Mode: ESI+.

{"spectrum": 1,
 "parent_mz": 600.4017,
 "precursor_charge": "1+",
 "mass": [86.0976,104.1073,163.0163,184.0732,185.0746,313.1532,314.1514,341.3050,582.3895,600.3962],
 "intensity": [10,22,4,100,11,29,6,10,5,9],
 "annotation": ["","C5H14NO+","C5H8O4P+","C5H15NO4P+","","","C15H25NO4P+","C21H41O3+","C32H57NO6P+ (loss of H2O)","precursor"]}
Annotation: LPC 24:4, C32H58NO7P, [M+H]+; lysophosphatidylcholine by its class-specific fragments. RT = 441 s

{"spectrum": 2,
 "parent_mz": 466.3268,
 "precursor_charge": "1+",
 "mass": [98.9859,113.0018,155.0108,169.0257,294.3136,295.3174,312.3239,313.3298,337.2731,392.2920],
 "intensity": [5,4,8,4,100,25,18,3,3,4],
 "annotation": ["","","C3H8O5P+","C4H10O5P+","C20H40N+","","","","",""]}
Annotation: Ion formula C23H49NO6P+; adduct and structure open. RT = 442 s

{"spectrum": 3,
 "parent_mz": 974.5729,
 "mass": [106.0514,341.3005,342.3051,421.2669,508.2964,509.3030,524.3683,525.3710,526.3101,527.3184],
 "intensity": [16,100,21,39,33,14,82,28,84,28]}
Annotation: Not annotated. RT = 445 s

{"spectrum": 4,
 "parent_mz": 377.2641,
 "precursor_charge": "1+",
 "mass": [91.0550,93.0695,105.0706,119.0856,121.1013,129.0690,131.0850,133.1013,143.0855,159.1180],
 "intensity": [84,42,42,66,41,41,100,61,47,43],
 "annotation": ["C7H7+","C7H9+","C8H9+","C9H11+","C9H13+","C10H9+","C10H11+","C10H13+","C11H11+",""]}
Annotation: Ion formula C21H38NaO4+; adduct and structure open. This ion alone may not settle the call. RT = 467 s

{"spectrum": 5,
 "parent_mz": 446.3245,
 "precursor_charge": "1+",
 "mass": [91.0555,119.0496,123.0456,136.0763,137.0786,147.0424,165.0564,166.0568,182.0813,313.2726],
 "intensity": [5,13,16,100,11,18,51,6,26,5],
 "annotation": ["","C8H7O+","","C8H10NO+","","","C12H7N+•","","C9H12NO3+","C19H37O3+"]}
Annotation: Ion formula C27H44NO4+; adduct and structure open. RT = 478 s

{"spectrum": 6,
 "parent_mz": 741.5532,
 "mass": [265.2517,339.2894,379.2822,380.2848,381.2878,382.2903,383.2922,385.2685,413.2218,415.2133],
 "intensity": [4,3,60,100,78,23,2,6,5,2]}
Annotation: Unknown. RT = 503 s

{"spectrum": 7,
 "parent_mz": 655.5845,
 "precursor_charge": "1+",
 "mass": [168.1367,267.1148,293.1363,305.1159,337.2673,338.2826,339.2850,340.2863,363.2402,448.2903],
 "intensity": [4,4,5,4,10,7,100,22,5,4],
 "annotation": ["","","","","","","C19H40NaO3+","","",""]}
Annotation: Ion formula C38H80NaO6+; adduct and structure open. RT = 519 s

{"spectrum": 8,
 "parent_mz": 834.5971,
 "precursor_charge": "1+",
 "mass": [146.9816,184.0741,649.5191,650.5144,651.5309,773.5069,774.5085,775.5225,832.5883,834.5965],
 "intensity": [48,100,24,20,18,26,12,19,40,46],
 "annotation": ["","C5H15NO4P+","","","","","","C45H76O8P+ (loss of C3H9N)","","precursor"]}
Annotation: Lipid PC 40:6 (C48H84NO8P, [M+H]+); chains and positions are not fixed. RT = 526 s

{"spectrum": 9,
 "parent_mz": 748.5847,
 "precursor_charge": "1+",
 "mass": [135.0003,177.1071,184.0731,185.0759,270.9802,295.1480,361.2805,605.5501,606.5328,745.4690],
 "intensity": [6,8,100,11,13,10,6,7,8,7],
 "annotation": ["","","C5H15NO4P+","","","","","C39H73O4+","",""]}
Annotation: Lipid: PC 33:0 (C41H82NO8P, [M+H]+). RT = 557 s

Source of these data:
Organism or sample type: Mus musculus
Instrument: maXis 4G
Study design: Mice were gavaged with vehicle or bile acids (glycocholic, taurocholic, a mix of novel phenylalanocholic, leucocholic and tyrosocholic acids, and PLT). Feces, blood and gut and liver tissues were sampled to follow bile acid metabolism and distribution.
Treatment: glycocholic acid gavage
Material: jejunum
Extract: methanol-water (7:3)
Project: Bile acids gavage experiment
